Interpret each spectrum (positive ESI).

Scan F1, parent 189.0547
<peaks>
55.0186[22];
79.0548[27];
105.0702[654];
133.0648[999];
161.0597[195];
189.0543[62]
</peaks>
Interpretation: The ion is C11H9O3+. Elutes at 2.2 min.
Fragment ions: 189.0543 C11H9O3+ precursor; 161.0597 C10H9O2+ loss of CO; 133.0648 C9H9O+ loss of C2O2; 105.0702 C8H9+ loss of C3O3

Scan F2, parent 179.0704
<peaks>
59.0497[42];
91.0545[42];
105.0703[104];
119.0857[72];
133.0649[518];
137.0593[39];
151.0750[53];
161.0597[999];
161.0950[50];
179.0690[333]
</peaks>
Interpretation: C10H11O3+; most likely C10H10O3 as [M+H]+. No structure assigned. Elutes at 2.2 min.
Fragment ions: 179.0690 C10H11O3+ precursor; 161.0597 C10H9O2+ loss of H2O; 151.0750 C9H11O2+ loss of CO; 133.0649 C9H9O+ loss of CH2O2; 105.0703 C8H9+ loss of C2H2O3; 91.0545 C7H7+ loss of C3H4O3; 59.0497 C3H7O+ loss of C7H4O2

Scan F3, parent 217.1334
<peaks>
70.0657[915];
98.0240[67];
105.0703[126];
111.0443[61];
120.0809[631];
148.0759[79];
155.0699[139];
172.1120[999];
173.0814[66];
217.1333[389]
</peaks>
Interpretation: C13H17N2O+; most likely C13H16N2O as [M+H]+. No structure assigned. Elutes at 2.2 min.
Fragment ions: 217.1333 C13H17N2O+ precursor; 172.1120 C12H14N+ loss of CH3NO; 148.0759 C9H10NO+ loss of C4H7N; 120.0809 C8H10N+ loss of C5H7NO; 105.0703 C8H9+ loss of C5H8N2O; 70.0657 C4H8N+ loss of C9H9NO

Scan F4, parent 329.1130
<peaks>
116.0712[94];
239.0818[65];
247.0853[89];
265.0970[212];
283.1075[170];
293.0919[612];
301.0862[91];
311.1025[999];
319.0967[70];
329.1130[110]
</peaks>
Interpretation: C17H17N2O5+; most likely C17H16N2O5 as [M+H]+. No structure assigned. Elutes at 2.3 min.
Fragment ions: 329.1130 C17H17N2O5+ precursor; 311.1025 C17H15N2O4+ loss of H2O; 293.0919 C17H13N2O3+ loss of 2 H2O; 283.1075 C16H15N2O3+ loss of CH2O2; 265.0970 C16H13N2O2+ loss of CH2O2 + H2O; 239.0818 C14H11N2O2+ loss of C3H6O3; 116.0712 C5H10NO2+

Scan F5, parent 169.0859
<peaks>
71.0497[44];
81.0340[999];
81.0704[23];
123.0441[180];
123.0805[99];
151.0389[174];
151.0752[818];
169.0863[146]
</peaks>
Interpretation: C9H13O3+; most likely C9H12O3 as [M+H]+. No structure assigned. Elutes at 2.3 min.
Candidates for C9H12O3 [M+H]+, with the chance of each: Furfuryl butyrate, CCCC(=O)OCc1ccco1 0.34; other 0.66
Fragment ions: 169.0863 C9H13O3+ precursor; 151.0752 C9H11O2+ loss of H2O; 123.0805 C8H11O+ loss of CH2O2; 123.0441 C7H7O2+ loss of C2H6O; 81.0340 C5H5O+ loss of C4H8O2; 71.0497 C4H7O+ loss of C5H6O2

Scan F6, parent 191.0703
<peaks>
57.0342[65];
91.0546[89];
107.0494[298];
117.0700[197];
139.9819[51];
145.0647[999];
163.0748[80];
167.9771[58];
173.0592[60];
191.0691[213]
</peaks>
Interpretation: The ion is C11H11O3+. Elutes at 2.3 min.
Fragment ions: 191.0691 C11H11O3+ precursor; 173.0592 C11H9O2+ loss of H2O; 163.0748 C10H11O2+ loss of CO; 145.0647 C10H9O+ loss of CH2O2; 117.0700 C9H9+ loss of C2H2O3; 107.0494 C7H7O+ loss of C4H4O2; 91.0546 C7H7+ loss of C4H4O3; 57.0342 C3H5O+ loss of C8H6O2

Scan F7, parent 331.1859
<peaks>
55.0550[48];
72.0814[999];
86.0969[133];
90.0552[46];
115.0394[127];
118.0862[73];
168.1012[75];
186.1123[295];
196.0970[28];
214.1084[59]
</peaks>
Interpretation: C15H27N2O6+; most likely C15H26N2O6 as [M+H]+. No structure assigned. Class: Carboxylic acids and derivatives. Elutes at 2.3 min.
Fragment ions: 214.1084 C10H16NO4+ loss of C5H11NO2; 186.1123 C9H16NO3+ loss of C6H11NO3; 118.0862 C5H12NO2+; 115.0394 C5H7O3+; 90.0552 C3H8NO2+; 86.0969 C5H12N+; 72.0814 C4H10N+; 55.0550 C4H7+

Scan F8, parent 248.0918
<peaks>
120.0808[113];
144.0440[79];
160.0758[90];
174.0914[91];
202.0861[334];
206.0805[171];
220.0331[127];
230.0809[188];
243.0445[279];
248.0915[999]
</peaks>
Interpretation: The ion is C13H14NO4+. Elutes at 2.3 min.
Fragment ions: 248.0915 C13H14NO4+ precursor; 230.0809 C13H12NO3+ loss of H2O; 202.0861 C12H12NO2+ loss of CH2O2; 174.0914 C11H12NO+ loss of C2H2O3; 160.0758 C10H10NO+ loss of C3H4O3; 144.0440 C9H6NO+ loss of C4H8O3; 120.0808 C8H10N+ loss of C5H4O4

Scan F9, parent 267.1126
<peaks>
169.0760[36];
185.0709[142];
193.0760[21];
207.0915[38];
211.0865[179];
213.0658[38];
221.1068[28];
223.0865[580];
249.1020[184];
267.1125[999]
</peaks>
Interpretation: The ion is C16H15N2O2+. Elutes at 2.3 min.
Fragment ions: 267.1125 C16H15N2O2+ precursor; 249.1020 C16H13N2O+ loss of H2O; 223.0865 C14H11N2O+ loss of C2H4O; 221.1068 C15H13N2+ loss of CH2O2; 213.0658 C12H9N2O2+ loss of C4H6; 211.0865 C13H11N2O+ loss of C3H4O; 207.0915 C14H11N2+ loss of C2H4O2; 185.0709 C11H9N2O+ loss of C5H6O; 169.0760 C11H9N2+ loss of C5H6O2

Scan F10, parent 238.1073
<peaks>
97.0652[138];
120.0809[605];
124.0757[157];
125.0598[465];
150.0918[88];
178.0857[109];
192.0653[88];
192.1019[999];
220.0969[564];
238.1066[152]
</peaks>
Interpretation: The ion is C12H16NO4+. Elutes at 2.4 min.
Fragment ions: 238.1066 C12H16NO4+ precursor; 220.0969 C12H14NO3+ loss of H2O; 192.1019 C11H14NO2+ loss of CH2O2; 192.0653 C10H10NO3+ loss of C2H6O; 178.0857 C10H12NO2+ loss of C2H4O2; 150.0918 C9H12NO+ loss of C3H4O3; 125.0598 C7H9O2+ loss of C5H7NO2; 124.0757 C7H10NO+ loss of C5H6O3; 120.0809 C8H10N+ loss of C4H6O4; 97.0652 C6H9O+ loss of C6H7NO3

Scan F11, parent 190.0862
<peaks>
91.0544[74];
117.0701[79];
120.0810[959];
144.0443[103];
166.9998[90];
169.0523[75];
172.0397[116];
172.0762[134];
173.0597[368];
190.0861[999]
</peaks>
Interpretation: The ion is C11H12NO2+. Elutes at 2.4 min.
Fragment ions: 190.0861 C11H12NO2+ precursor; 173.0597 C11H9O2+ loss of NH3; 172.0762 C11H10NO+ loss of H2O; 144.0443 C9H6NO+ loss of C2H6O; 120.0810 C8H10N+ loss of C3H2O2; 117.0701 C9H9+ loss of C2H3NO2; 91.0544 C7H7+ loss of C4H5NO2

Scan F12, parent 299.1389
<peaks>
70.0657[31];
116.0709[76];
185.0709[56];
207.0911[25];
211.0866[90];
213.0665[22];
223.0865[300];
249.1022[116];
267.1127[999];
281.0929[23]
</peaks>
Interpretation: C17H19N2O3+; most likely C17H18N2O3 as [M+H]+. No structure assigned. Class: Harmala alkaloids. Elutes at 2.4 min.
Fragment ions: 267.1127 C16H15N2O2+ loss of CH4O; 249.1022 C16H13N2O+ loss of CH6O2; 223.0865 C14H11N2O+ loss of C3H8O2; 211.0866 C13H11N2O+ loss of C4H8O2; 185.0709 C11H9N2O+ loss of C6H10O2; 116.0709 C5H10NO2+ loss of C12H9NO

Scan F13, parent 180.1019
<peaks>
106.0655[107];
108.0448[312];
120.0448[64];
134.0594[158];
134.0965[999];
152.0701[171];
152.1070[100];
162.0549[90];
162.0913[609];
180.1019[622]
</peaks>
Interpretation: The ion is C10H14NO2+. Elutes at 2.4 min.
Fragment ions: 180.1019 C10H14NO2+ precursor; 162.0913 C10H12NO+ loss of H2O; 152.1070 C9H14NO+ loss of CO; 152.0701 C8H10NO2+ loss of C2H4; 134.0965 C9H12N+ loss of CH2O2; 134.0594 C8H8NO+ loss of C2H6O; 120.0448 C7H6NO+ loss of C3H8O; 108.0448 C6H6NO+ loss of C4H8O; 106.0655 C7H8N+ loss of C3H6O2

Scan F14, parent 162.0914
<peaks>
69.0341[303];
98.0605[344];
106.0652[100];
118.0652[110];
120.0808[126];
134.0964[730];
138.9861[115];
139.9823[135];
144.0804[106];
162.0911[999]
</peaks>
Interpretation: The ion is C10H12NO+. Elutes at 2.4 min.
Fragment ions: 162.0911 C10H12NO+ precursor; 144.0804 C10H10N+ loss of H2O; 134.0964 C9H12N+ loss of CO; 120.0808 C8H10N+ loss of C2H2O; 118.0652 C8H8N+ loss of C2H4O; 106.0652 C7H8N+ loss of C3H4O; 98.0605 C5H8NO+ loss of C5H4; 69.0341 C4H5O+ loss of C6H7N

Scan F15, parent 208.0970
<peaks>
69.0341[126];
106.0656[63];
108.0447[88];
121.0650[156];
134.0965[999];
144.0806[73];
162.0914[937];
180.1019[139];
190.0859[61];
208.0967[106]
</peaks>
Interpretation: The ion is C11H14NO3+. Elutes at 2.4 min.
Fragment ions: 208.0967 C11H14NO3+ precursor; 190.0859 C11H12NO2+ loss of H2O; 180.1019 C10H14NO2+ loss of CO; 162.0914 C10H12NO+ loss of CH2O2; 144.0806 C10H10N+ loss of CH2O2 + H2O; 134.0965 C9H12N+ loss of C2H2O3; 121.0650 C8H9O+ loss of C3H5NO2; 108.0447 C6H6NO+ loss of C5H8O2; 106.0656 C7H8N+ loss of C4H6O3; 69.0341 C4H5O+ loss of C7H9NO2

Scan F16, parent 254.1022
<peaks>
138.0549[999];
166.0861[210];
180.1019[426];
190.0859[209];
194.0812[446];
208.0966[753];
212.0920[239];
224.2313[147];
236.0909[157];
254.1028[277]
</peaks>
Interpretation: C12H16NO5+; most likely C12H15NO5 as [M+H]+. No structure assigned. Elutes at 2.4 min.
Fragment ions: 254.1028 C12H16NO5+ precursor; 212.0920 C10H14NO4+ loss of C2H2O; 208.0966 C11H14NO3+ loss of CH2O2; 194.0812 C10H12NO3+ loss of C2H4O2; 190.0859 C11H12NO2+ loss of CH2O2 + H2O; 180.1019 C10H14NO2+ loss of C2H2O3; 166.0861 C9H12NO2+ loss of C3H4O3; 138.0549 C7H8NO2+ loss of C5H8O3

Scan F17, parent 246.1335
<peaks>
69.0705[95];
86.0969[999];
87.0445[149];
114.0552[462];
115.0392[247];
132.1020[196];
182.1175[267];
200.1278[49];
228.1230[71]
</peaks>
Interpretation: Level 3: related to the [M+H]+ ion of 2-(3-carboxypropanoylamino)-3-methylpentanoic acid, CCC(C)C(NC(=O)CCC(=O)O)C(=O)O, with +CH2 (+14.0157 Da). So [M+H]+ of C11H19NO5. Probably one more CH2 (methylated form or homolog); the site is not known. Elutes at 2.4 min.
Fragment ions: 228.1230 C11H18NO4+ loss of H2O; 200.1278 C10H18NO3+ loss of CH2O2; 182.1175 C10H16NO2+ loss of CH2O2 + H2O; 132.1020 C6H14NO2+ loss of C5H6O3; 115.0392 C5H7O3+ loss of C6H13NO2; 114.0552 C5H8NO2+ loss of C6H12O3; 87.0445 C4H7O2+ loss of C7H13NO3; 86.0969 C5H12N+ loss of C6H8O5; 69.0705 C5H9+ loss of C6H11NO5

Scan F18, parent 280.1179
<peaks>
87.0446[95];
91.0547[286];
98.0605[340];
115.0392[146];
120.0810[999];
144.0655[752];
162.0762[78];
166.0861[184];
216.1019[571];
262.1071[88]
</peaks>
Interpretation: C14H18NO5+; most likely C14H17NO5 as [M+H]+. No structure assigned. Class: Carboxylic acids and derivatives. Elutes at 2.4 min.
Candidates for C14H17NO5 [M+H]+, with the chance of each: 2-[(2-phenylacetyl)amino]hexanedioic acid, O=C(O)CCCC(NC(=O)Cc1ccccc1)C(=O)O 0.17; 5-[[(1S)-1-carboxy-2-phenylethyl]amino]-5-oxopentanoic acid, O=C(O)CCCC(=O)NC(Cc1ccccc1)C(=O)O 0.03; other 0.80
Fragment ions: 262.1071 C14H16NO4+ loss of H2O; 216.1019 C13H14NO2+ loss of CH2O2 + H2O; 166.0861 C9H12NO2+ loss of C5H6O3; 162.0762 C6H12NO4+ loss of C8H6O; 144.0655 C6H10NO3+ loss of C8H8O2; 120.0810 C8H10N+ loss of C6H8O5; 115.0392 C5H7O3+ loss of C9H11NO2; 98.0605 C5H8NO+ loss of C9H10O4; 91.0547 C7H7+ loss of C7H11NO5; 87.0446 C4H7O2+ loss of C10H11NO3

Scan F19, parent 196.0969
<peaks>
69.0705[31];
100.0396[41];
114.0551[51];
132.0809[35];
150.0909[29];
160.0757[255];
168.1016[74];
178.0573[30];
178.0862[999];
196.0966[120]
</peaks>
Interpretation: C10H14NO3+; most likely C10H13NO3 as [M+H]+. No structure assigned. Elutes at 2.5 min.
Candidates for C10H13NO3 [M+H]+, with the chance of each: CCCNc1c(O)cccc1C(=O)O 0.10; 2-(4-hydroxyanilino)butanoic acid, CCC(Nc1ccc(O)cc1)C(=O)O 0.04; other 0.86
Fragment ions: 196.0966 C10H14NO3+ precursor; 178.0862 C10H12NO2+ loss of H2O; 168.1016 C9H14NO2+ loss of CO; 160.0757 C10H10NO+ loss of 2 H2O; 114.0551 C5H8NO2+ loss of C5H6O; 100.0396 C4H6NO2+ loss of C6H8O

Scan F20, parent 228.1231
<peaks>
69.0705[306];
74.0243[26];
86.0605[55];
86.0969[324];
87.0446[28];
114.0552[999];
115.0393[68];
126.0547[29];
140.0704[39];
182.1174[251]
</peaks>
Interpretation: The ion is C11H18NO4+. Class: Carboxylic acids and derivatives. Elutes at 2.5 min.
Candidates, with the chance of each: CCC(C)C(C(=O)O)N1C(=O)CC(C)C1=O as [M+H]+ 0.06; CCC(C)C(NC(=O)C(C)CC(=O)O)C(=O)O as [M+H-H2O]+ (in silico) 0.04; other 0.90
Fragment ions: 182.1174 C10H16NO2+ loss of CH2O2; 115.0393 C5H7O3+ loss of C6H11NO; 114.0552 C5H8NO2+ loss of C6H10O2; 86.0969 C5H12N+ loss of C6H6O4; 86.0605 C4H8NO+ loss of C7H10O3; 69.0705 C5H9+ loss of C6H9NO4

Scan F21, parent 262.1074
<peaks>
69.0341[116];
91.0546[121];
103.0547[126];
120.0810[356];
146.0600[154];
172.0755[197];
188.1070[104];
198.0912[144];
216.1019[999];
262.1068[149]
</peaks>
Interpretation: The ion is C14H16NO4+. Class: Carboxylic acids and derivatives. Elutes at 2.5 min.
Candidates for C14H15NO4 [M+H]+, with the chance of each: CC1CC(=O)N(C(Cc2ccccc2)C(=O)O)C1=O 0.16; other 0.84
Fragment ions: 262.1068 C14H16NO4+ precursor; 216.1019 C13H14NO2+ loss of CH2O2; 198.0912 C13H12NO+ loss of CH2O2 + H2O; 188.1070 C12H14NO+ loss of C2H2O3; 172.0755 C11H10NO+ loss of C3H6O3; 146.0600 C9H8NO+ loss of C5H8O3; 120.0810 C8H10N+ loss of C6H6O4; 103.0547 C8H7+ loss of C6H9NO4; 91.0546 C7H7+ loss of C7H9NO4; 69.0341 C4H5O+ loss of C10H11NO3

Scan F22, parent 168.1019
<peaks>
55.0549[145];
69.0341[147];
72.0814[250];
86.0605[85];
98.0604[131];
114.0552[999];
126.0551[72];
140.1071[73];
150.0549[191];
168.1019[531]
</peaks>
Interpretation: The ion is C9H14NO2+. Elutes at 2.5 min.
Fragment ions: 168.1019 C9H14NO2+ precursor; 140.1071 C8H14NO+ loss of CO; 126.0551 C6H8NO2+ loss of C3H6; 114.0552 C5H8NO2+ loss of C4H6; 98.0604 C5H8NO+ loss of C4H6O; 86.0605 C4H8NO+ loss of C5H6O; 72.0814 C4H10N+ loss of C5H4O2; 69.0341 C4H5O+ loss of C5H9NO; 55.0549 C4H7+ loss of C5H7NO2

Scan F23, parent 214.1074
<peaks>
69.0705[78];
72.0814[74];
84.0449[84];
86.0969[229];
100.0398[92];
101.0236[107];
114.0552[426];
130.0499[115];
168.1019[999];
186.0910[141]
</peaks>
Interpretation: The ion is C10H16NO4+. Elutes at 2.5 min.
Fragment ions: 168.1019 C9H14NO2+ loss of CH2O2; 130.0499 C5H8NO3+ loss of C5H8O; 114.0552 C5H8NO2+ loss of C5H8O2; 101.0236 C4H5O3+ loss of C6H11NO; 100.0398 C4H6NO2+ loss of C6H10O2; 86.0969 C5H12N+ loss of C5H4O4; 84.0449 C4H6NO+ loss of C6H10O3; 72.0814 C4H10N+ loss of C6H6O4; 69.0705 C5H9+ loss of C5H7NO4

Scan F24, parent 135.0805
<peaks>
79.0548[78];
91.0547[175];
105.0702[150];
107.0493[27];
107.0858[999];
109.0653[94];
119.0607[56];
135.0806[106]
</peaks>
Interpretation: The ion is C9H11O+. Class: Benzene and substituted derivatives. Elutes at 2.5 min.
Fragment ions: 135.0806 C9H11O+ precursor; 109.0653 C7H9O+ loss of C2H2; 107.0858 C8H11+ loss of CO; 105.0702 C8H9+ loss of CH2O; 91.0547 C7H7+ loss of C2H4O; 79.0548 C6H7+ loss of C3H4O

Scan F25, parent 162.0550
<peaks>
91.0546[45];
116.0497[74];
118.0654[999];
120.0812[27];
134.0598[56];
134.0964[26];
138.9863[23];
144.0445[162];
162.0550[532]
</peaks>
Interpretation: [M+H]+, C9H7NO2, c1cccc2[nH]cc(C(=O)O)c12, Indole-3-carboxylic acid [level 2]. Belongs to Organoheterocyclic compounds / Indoles and derivatives. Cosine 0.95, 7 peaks. Elutes at 2.5 min.
Fragment ions: 162.0550 C9H8NO2+ precursor; 144.0445 C9H6NO+ loss of H2O; 134.0598 C8H8NO+ loss of CO; 118.0654 C8H8N+ loss of CO2; 116.0497 C8H6N+ loss of CH2O2; 91.0546 C7H7+ loss of C2HNO2

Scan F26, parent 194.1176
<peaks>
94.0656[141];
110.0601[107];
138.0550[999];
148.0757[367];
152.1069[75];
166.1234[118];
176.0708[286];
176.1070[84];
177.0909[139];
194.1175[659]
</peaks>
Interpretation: The ion is C11H16NO2+. Elutes at 2.5 min.
Fragment ions: 194.1175 C11H16NO2+ precursor; 177.0909 C11H13O2+ loss of NH3; 176.1070 C11H14NO+ loss of H2O; 166.1234 C10H16NO+ loss of CO; 152.1069 C9H14NO+ loss of C2H2O; 148.0757 C9H10NO+ loss of C2H6O; 138.0550 C7H8NO2+ loss of C4H8; 110.0601 C6H8NO+ loss of C5H8O; 94.0656 C6H8N+ loss of C5H8O2

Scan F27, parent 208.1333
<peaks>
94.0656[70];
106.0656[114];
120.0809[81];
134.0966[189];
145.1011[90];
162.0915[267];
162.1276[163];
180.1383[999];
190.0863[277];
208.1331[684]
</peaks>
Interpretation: The ion is C12H18NO2+. Class: Pyridines and derivatives. Elutes at 2.5 min.
Fragment ions: 208.1331 C12H18NO2+ precursor; 180.1383 C11H18NO+ loss of CO; 162.1276 C11H16N+ loss of CH2O2; 162.0915 C10H12NO+ loss of C2H6O; 145.1011 C11H13+ loss of CH5NO2; 134.0966 C9H12N+ loss of C3H6O2; 120.0809 C8H10N+ loss of C4H8O2; 106.0656 C7H8N+ loss of C5H10O2; 94.0656 C6H8N+ loss of C6H10O2

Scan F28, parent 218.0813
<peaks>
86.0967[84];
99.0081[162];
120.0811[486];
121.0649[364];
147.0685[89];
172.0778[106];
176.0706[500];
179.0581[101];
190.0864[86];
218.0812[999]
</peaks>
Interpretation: The ion is C12H12NO3+. Elutes at 2.6 min.
Fragment ions: 218.0812 C12H12NO3+ precursor; 190.0864 C11H12NO2+ loss of CO; 179.0581 C9H9NO3+•; 176.0706 C10H10NO2+ loss of C2H2O; 147.0685 C9H9NO+•; 121.0649 C8H9O+ loss of C4H3NO2; 120.0811 C8H10N+ loss of C4H2O3; 99.0081 C4H3O3+ loss of C8H9N

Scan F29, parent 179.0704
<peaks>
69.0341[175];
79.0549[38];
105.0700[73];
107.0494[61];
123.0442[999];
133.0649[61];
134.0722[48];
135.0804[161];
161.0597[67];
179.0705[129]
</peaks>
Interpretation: The ion is C10H11O3+. Elutes at 2.6 min.
Fragment ions: 179.0705 C10H11O3+ precursor; 161.0597 C10H9O2+ loss of H2O; 135.0804 C9H11O+ loss of CO2; 133.0649 C9H9O+ loss of CH2O2; 123.0442 C7H7O2+ loss of C3H4O; 107.0494 C7H7O+ loss of C3H4O2; 105.0700 C8H9+ loss of C2H2O3; 69.0341 C4H5O+ loss of C6H6O2

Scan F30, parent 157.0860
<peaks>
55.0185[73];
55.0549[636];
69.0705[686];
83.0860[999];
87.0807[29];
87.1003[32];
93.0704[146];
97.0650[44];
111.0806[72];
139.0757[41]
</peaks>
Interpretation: The ion is C8H13O3+. Elutes at 2.6 min.
Fragment ions: 139.0757 C8H11O2+ loss of H2O; 111.0806 C7H11O+ loss of CH2O2; 97.0650 C6H9O+ loss of C2H4O2; 93.0704 C7H9+ loss of CH2O2 + H2O; 83.0860 C6H11+ loss of C2H2O3; 69.0705 C5H9+ loss of C3H4O3; 55.0549 C4H7+ loss of C4H6O3; 55.0185 C3H3O+ loss of C5H10O2

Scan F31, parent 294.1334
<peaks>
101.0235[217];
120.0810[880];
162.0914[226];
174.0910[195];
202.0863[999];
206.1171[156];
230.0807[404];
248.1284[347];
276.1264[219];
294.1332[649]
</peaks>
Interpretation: C15H20NO5+; most likely C15H19NO5 as [M+H]+. No structure assigned. Elutes at 2.6 min.
Candidates for C15H19NO5 [M+H]+, with the chance of each: 2-[(4-ethoxy-4-oxobutanoyl)amino]-3-phenylpropanoic acid, CCOC(=O)CCC(=O)NC(Cc1ccccc1)C(=O)O 0.33; other 0.67
Fragment ions: 294.1332 C15H20NO5+ precursor; 248.1284 C14H18NO3+ loss of CH2O2; 230.0807 C13H12NO3+ loss of C2H8O2; 206.1171 C12H16NO2+ loss of C3H4O3; 202.0863 C12H12NO2+ loss of C3H8O3; 174.0910 C11H12NO+ loss of C4H8O4; 162.0914 C10H12NO+ loss of C5H8O4; 120.0810 C8H10N+ loss of C7H10O5; 101.0235 C4H5O3+ loss of C11H15NO2

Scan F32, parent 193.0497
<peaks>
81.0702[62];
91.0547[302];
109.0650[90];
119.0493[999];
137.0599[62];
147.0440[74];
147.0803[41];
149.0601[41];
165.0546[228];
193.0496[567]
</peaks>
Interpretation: The ion is C10H9O4+. Elutes at 2.6 min.
Fragment ions: 193.0496 C10H9O4+ precursor; 165.0546 C9H9O3+ loss of CO; 149.0601 C9H9O2+ loss of CO2; 147.0440 C9H7O2+ loss of CH2O2; 137.0599 C8H9O2+ loss of C2O2; 119.0493 C8H7O+ loss of C2H2O3; 109.0650 C7H9O+ loss of C3O3; 91.0547 C7H7+ loss of C3H2O4

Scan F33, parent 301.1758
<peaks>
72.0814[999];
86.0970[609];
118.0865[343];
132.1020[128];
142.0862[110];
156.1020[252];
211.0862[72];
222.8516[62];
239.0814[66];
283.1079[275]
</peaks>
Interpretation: C14H25N2O5+; most likely C14H24N2O5 as [M+H]+. No structure assigned. Class: Carboxylic acids and derivatives. Elutes at 2.6 min.
Fragment ions: 156.1020 C8H14NO2+ loss of C6H11NO3; 142.0862 C7H12NO2+ loss of C7H13NO3; 132.1020 C6H14NO2+ loss of C8H11NO3; 118.0865 C5H12NO2+ loss of C9H13NO3; 86.0970 C5H12N+; 72.0814 C4H10N+

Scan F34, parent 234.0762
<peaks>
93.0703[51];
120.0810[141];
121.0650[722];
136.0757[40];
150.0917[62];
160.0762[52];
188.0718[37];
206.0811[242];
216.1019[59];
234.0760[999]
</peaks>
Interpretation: The ion is C12H12NO4+. Elutes at 2.6 min.
Fragment ions: 234.0760 C12H12NO4+ precursor; 206.0811 C11H12NO3+ loss of CO; 188.0718 C11H10NO2+ loss of CH2O2; 160.0762 C10H10NO+ loss of C2H2O3; 150.0917 C9H12NO+ loss of C3O3; 136.0757 C8H10NO+ loss of C4H2O3; 121.0650 C8H9O+ loss of C4H3NO3; 120.0810 C8H10N+ loss of C4H2O4; 93.0703 C7H9+ loss of C5H3NO4

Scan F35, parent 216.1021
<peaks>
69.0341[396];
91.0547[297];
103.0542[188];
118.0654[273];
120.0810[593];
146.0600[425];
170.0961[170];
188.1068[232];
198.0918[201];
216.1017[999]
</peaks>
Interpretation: The ion is C13H14NO2+. Elutes at 2.7 min.
Fragment ions: 216.1017 C13H14NO2+ precursor; 198.0918 C13H12NO+ loss of H2O; 188.1068 C12H14NO+ loss of CO; 170.0961 C12H12N+ loss of CH2O2; 146.0600 C9H8NO+ loss of C4H6O; 120.0810 C8H10N+ loss of C5H4O2; 118.0654 C8H8N+ loss of C5H6O2; 103.0542 C8H7+ loss of C5H7NO2; 91.0547 C7H7+ loss of C6H7NO2; 69.0341 C4H5O+ loss of C9H9NO

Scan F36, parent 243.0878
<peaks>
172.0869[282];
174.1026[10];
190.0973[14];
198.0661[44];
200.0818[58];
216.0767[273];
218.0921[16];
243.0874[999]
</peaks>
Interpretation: Neutral formula C12H10N4O2 ([M+H]+); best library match lumichrome, SMILES Cc1cc2nc3nc(O)nc(O)c3nc2cc1C. Compound class: Organoheterocyclic compounds / Pteridines and derivatives. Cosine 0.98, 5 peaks. Elutes at 2.7 min.
Fragment ions: 243.0874 C12H11N4O2+ precursor; 216.0767 C11H10N3O2+ loss of HCN; 200.0818 C11H10N3O+ loss of HNCO; 198.0661 C11H8N3O+ loss of CH3NO; 172.0869 C10H10N3+ loss of C2HNO2

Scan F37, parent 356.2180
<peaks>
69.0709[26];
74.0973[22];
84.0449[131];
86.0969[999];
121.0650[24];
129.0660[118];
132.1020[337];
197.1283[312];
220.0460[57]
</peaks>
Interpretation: The ion is C17H30N3O5+. Elutes at 2.7 min.
Fragment ions: 197.1283 C10H17N2O2+ loss of C7H13NO3; 132.1020 C6H14NO2+; 129.0660 C5H9N2O2+; 86.0969 C5H12N+; 84.0449 C4H6NO+

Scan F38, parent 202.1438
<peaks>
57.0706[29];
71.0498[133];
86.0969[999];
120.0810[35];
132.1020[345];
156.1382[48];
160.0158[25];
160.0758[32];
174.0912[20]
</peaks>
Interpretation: C10H20NO3+; most likely C10H19NO3 as [M+H]+. No structure assigned. Class: Carboxylic acids and derivatives. Elutes at 2.7 min.
Fragment ions: 156.1382 C9H18NO+ loss of CH2O2; 132.1020 C6H14NO2+ loss of C4H6O; 86.0969 C5H12N+ loss of C5H8O3; 71.0498 C4H7O+ loss of C6H13NO2

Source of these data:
The study covers: Botrytis cinerea, Bacillus subtilis
Acquired on: Q Exactive HF
Study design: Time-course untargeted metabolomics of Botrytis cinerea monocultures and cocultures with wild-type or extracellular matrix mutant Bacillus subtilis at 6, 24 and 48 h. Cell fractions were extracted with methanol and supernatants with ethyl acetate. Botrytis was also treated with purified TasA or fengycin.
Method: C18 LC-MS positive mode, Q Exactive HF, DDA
Project: Botrytis-Bacillus - Interaction
